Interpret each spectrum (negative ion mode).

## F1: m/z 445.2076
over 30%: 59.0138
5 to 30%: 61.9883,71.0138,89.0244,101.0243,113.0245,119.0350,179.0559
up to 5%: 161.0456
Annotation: The ion is C21H33O10-. Confidence 0.99. Energy setting: 27.5.
Annotated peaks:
179.0559 = C6H11O6-
161.0456 = C6H9O5-
119.0350 = C4H7O4-
113.0245 = C5H5O3-
101.0243 = C4H5O3-
89.0244 = C3H5O3-
71.0138 = C3H3O2-
59.0138 = C2H3O2-

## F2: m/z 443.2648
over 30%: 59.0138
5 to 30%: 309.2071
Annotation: The ion is C23H39O8-. Confidence 0.95. Energy setting: 27.5.
Annotated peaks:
309.2071 = C18H29O4- loss of C5H10O4
59.0138 = C2H3O2-

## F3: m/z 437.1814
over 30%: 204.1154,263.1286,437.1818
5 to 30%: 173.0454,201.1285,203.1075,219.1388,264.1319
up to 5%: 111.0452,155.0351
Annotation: C22H29O9-; most likely C22H30O9 as [M-H]-. No structure assigned. Confidence 0.87. Energy setting: 27.5.
Annotated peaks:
437.1818 = C22H29O9- (precursor)
263.1286 = C15H19O4- loss of C7H10O5
219.1388 = C14H19O2-
204.1154 = C13H16O2-•
203.1075 = C13H15O2-
201.1285 = C14H17O-
173.0454 = C7H9O5-
155.0351 = C7H7O4-
111.0452 = C6H7O2-

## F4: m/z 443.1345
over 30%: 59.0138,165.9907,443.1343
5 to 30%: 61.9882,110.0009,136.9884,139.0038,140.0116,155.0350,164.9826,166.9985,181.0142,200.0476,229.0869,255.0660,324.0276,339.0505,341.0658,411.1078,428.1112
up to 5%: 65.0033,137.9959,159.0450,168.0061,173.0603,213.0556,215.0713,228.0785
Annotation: C23H23O9-; most likely C23H24O9 as [M-H]-. No structure assigned. Confidence 0.96. Energy setting: 27.5.
Annotated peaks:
443.1343 = C23H23O9- (precursor)
428.1112 = C22H20O9-•
411.1078 = C22H19O8- loss of CH4O
339.0505 = C18H11O7- loss of C5H12O2
255.0660 = C15H11O4- loss of C8H12O5
229.0869 = C14H13O3-
215.0713 = C13H11O3-
213.0556 = C13H9O3-
200.0476 = C12H8O3-•
181.0142 = C8H5O5-
173.0603 = C11H9O2-
159.0450 = C10H7O2-
155.0350 = C7H7O4-
65.0033 = C4HO-
59.0138 = C2H3O2-

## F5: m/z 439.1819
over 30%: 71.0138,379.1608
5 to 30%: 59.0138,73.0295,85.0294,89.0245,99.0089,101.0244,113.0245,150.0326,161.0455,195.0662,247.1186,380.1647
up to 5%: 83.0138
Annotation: The ion is C18H31O12-. Confidence 1.00. Energy setting: 27.5.
Annotated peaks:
379.1608 = C16H27O10- loss of C2H4O2
247.1186 = C11H19O6- loss of C7H12O6
195.0662 = C10H11O4-
161.0455 = C6H9O5-
113.0245 = C5H5O3-
101.0244 = C4H5O3-
99.0089 = C4H3O3-
89.0245 = C3H5O3-
85.0294 = C4H5O2-
83.0138 = C4H3O2-
73.0295 = C3H5O2-
71.0138 = C3H3O2-
59.0138 = C2H3O2-

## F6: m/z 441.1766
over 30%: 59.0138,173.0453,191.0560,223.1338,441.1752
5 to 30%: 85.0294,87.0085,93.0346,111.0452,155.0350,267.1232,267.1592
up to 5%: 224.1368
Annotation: C21H29O10-; most likely C21H30O10 as [M-H]-. No structure assigned. Confidence 0.98. Energy setting: 27.5.
Annotated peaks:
441.1752 = C21H29O10- (precursor)
223.1338 = C13H19O3-
191.0560 = C7H11O6-
173.0453 = C7H9O5-
155.0350 = C7H7O4-
111.0452 = C6H7O2-
93.0346 = C6H5O-
87.0085 = C3H3O3-
85.0294 = C4H5O2-
59.0138 = C2H3O2-

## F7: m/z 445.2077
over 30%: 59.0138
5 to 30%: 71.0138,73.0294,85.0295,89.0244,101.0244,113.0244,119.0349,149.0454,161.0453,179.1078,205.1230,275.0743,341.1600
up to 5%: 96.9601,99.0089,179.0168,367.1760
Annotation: The ion is C21H33O10-. Class: Prenol lipids. Confidence 0.99. Energy setting: 27.5.
Annotated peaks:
367.1760 = C19H27O7- loss of C2H6O3
341.1600 = C17H25O7- loss of C4H8O3
205.1230 = C13H17O2-
179.1078 = C11H15O2-
161.0453 = C6H9O5-
149.0454 = C5H9O5-
119.0349 = C4H7O4-
113.0244 = C5H5O3-
101.0244 = C4H5O3-
99.0089 = C4H3O3-
89.0244 = C3H5O3-
85.0295 = C4H5O2-
73.0294 = C3H5O2-
71.0138 = C3H3O2-
59.0138 = C2H3O2-
Structure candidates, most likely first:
CC(C=CC1(O)C(C)(C)CC(OC2OC(CO)C(O)C(O)C2O)CC1(C)O)=CC(=O)O as [M-H]- 0.05
CC(=O)C=CC=C1C(C)(C)CC(OC2OC(CO)C(O)C(O)C2O)CC1(C)O as [M+HCOO]- 0.04
CC(=CCC(COC1OC(CO)C(O)C(O)C1O)C(C)C(=O)O)CC1CC(C)C(=O)O1 as [M-H]- 0.03
other 0.88

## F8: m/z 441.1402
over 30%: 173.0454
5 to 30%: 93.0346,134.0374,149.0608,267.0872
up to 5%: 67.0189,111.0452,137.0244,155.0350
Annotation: C20H25O11-; most likely C20H26O11 as [M-H]-. No structure assigned. Confidence 0.99. Energy setting: 27.5.
Annotated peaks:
267.0872 = C13H15O6- loss of C7H10O5
173.0454 = C7H9O5-
155.0350 = C7H7O4-
149.0608 = C9H9O2-
137.0244 = C7H5O3-
134.0374 = C8H6O2-•
111.0452 = C6H7O2-
93.0346 = C6H5O-
67.0189 = C4H3O-

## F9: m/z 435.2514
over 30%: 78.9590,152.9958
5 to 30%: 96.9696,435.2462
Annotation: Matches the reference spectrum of LPA 18:1: C21H41O7P, ion [M-H]-. Energy setting: 27.5.
Annotated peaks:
152.9958 = C3H6O5P-
96.9696 = H2O4P-
78.9590 = O3P-

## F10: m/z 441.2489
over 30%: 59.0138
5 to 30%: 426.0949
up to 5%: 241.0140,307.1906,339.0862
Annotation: The ion is C23H37O8-. Confidence 0.96. Energy setting: 27.5.
Annotated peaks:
59.0138 = C2H3O2-

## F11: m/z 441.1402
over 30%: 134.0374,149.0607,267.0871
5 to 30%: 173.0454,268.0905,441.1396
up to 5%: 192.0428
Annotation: C20H25O11-; most likely C20H26O11 as [M-H]-. No structure assigned. Class: Organooxygen compounds. Confidence 0.99. Energy setting: 27.5.
Annotated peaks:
441.1396 = C20H25O11- (precursor)
267.0871 = C13H15O6- loss of C7H10O5
173.0454 = C7H9O5-
149.0607 = C9H9O2-
134.0374 = C8H6O2-•

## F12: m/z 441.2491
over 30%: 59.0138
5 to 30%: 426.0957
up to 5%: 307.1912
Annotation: The ion is C23H37O8-. Confidence 0.96. Energy setting: 27.5.
Annotated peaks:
307.1912 = C18H27O4- loss of C5H10O4
59.0138 = C2H3O2-

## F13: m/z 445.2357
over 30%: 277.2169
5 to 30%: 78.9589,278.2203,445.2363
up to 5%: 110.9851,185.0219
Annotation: C22H38O7P-; most likely C22H39O7P as [M-H]-. No structure assigned. Confidence 0.98. Energy setting: 27.5.
Annotated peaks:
445.2363 = C22H38O7P- (precursor)
277.2169 = C18H29O2- loss of C4H9O5P
185.0219 = C4H10O6P-
110.9851 = CH4O4P-
78.9589 = O3P-
Structure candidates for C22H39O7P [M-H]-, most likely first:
CCC=CCC=CCC=CCCCCCCCC(=O)OCC(O)COP(=O)(O)OC (in silico) 0.13
CCC=CCC=CCC=CCCCCCCCC(=O)OC(CO)COP(=O)(O)OC (in silico) 0.04
other 0.83

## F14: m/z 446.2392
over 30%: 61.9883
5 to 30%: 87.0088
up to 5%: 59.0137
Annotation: Not annotated. Energy setting: 27.5.

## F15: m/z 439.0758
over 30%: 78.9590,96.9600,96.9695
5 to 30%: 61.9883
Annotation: Unknown. Energy setting: 27.5.

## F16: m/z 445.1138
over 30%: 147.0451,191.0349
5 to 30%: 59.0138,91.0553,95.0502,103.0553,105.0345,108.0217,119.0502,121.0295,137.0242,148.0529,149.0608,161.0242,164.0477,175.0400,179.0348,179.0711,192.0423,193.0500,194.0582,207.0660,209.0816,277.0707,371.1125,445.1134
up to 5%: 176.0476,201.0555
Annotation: C22H21O10-; most likely C22H22O10 as [M-H]-. No structure assigned. Confidence 0.94. Energy setting: 27.5.
Annotated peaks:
445.1134 = C22H21O10- (precursor)
209.0816 = C11H13O4-
207.0660 = C11H11O4-
201.0555 = C12H9O3-
193.0500 = C10H9O4-
191.0349 = C10H7O4-
179.0711 = C10H11O3-
179.0348 = C9H7O4-
175.0400 = C10H7O3-
161.0242 = C9H5O3-
149.0608 = C9H9O2-
147.0451 = C9H7O2-
137.0242 = C7H5O3-
121.0295 = C7H5O2-
119.0502 = C8H7O-
105.0345 = C7H5O-
103.0553 = C8H7-
95.0502 = C6H7O-
91.0553 = C7H7-
59.0138 = C2H3O2-

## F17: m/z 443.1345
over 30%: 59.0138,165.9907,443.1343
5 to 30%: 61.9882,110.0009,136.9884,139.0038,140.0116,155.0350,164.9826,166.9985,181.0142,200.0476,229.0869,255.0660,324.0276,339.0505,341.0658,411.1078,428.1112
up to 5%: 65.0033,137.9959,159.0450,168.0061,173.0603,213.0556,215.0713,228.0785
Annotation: C23H23O9-; most likely C23H24O9 as [M-H]-. No structure assigned. Confidence 0.96. Energy setting: 27.5.
Annotated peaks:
443.1343 = C23H23O9- (precursor)
428.1112 = C22H20O9-•
411.1078 = C22H19O8- loss of CH4O
339.0505 = C18H11O7- loss of C5H12O2
255.0660 = C15H11O4- loss of C8H12O5
229.0869 = C14H13O3-
215.0713 = C13H11O3-
213.0556 = C13H9O3-
200.0476 = C12H8O3-•
181.0142 = C8H5O5-
173.0603 = C11H9O2-
159.0450 = C10H7O2-
155.0350 = C7H7O4-
65.0033 = C4HO-
59.0138 = C2H3O2-

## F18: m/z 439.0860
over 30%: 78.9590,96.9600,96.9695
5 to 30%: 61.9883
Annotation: Unknown. Energy setting: 27.5.

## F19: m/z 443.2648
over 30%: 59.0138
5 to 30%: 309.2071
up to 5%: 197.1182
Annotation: The ion is C23H39O8-. Confidence 0.95. Energy setting: 27.5.
Annotated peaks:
309.2071 = C18H29O4- loss of C5H10O4
197.1182 = C11H17O3-
59.0138 = C2H3O2-

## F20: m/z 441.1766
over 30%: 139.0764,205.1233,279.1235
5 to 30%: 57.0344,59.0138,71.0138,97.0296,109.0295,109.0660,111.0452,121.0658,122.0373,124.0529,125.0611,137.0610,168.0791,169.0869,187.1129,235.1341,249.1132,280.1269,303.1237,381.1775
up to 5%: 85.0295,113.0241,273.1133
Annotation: C21H29O10-; most likely C21H30O10 as [M-H]-. No structure assigned. Confidence 0.99. Energy setting: 27.5.
Annotated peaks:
303.1237 = C17H19O5- loss of C4H10O5
279.1235 = C15H19O5- loss of C6H10O5
273.1133 = C16H17O4- loss of C5H12O6
249.1132 = C14H17O4- loss of C7H12O6
235.1341 = C14H19O3-
205.1233 = C13H17O2-
187.1129 = C13H15O-
169.0869 = C9H13O3-
168.0791 = C9H12O3-•
139.0764 = C8H11O2-
137.0610 = C8H9O2-
125.0611 = C7H9O2-
124.0529 = C7H8O2-•
121.0658 = C8H9O-
113.0241 = C5H5O3-
111.0452 = C6H7O2-
109.0660 = C7H9O-
109.0295 = C6H5O2-
97.0296 = C5H5O2-
85.0295 = C4H5O2-
71.0138 = C3H3O2-
59.0138 = C2H3O2-
57.0344 = C3H5O-

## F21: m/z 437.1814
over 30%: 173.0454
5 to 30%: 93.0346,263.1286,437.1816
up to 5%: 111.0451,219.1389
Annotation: Best ion formula, uncertain: C22H29O9-. Confidence 0.51. Energy setting: 27.5.
Annotated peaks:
437.1816 = C22H29O9- (precursor)
263.1286 = C15H19O4- loss of C7H10O5
219.1389 = C14H19O2-
173.0454 = C7H9O5-
111.0451 = C6H7O2-
93.0346 = C6H5O-

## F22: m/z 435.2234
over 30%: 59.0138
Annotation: Precursor ion composition C20H35O10-; no structure assigned. Energy setting: 27.5.
Annotated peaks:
59.0138 = C2H3O2-
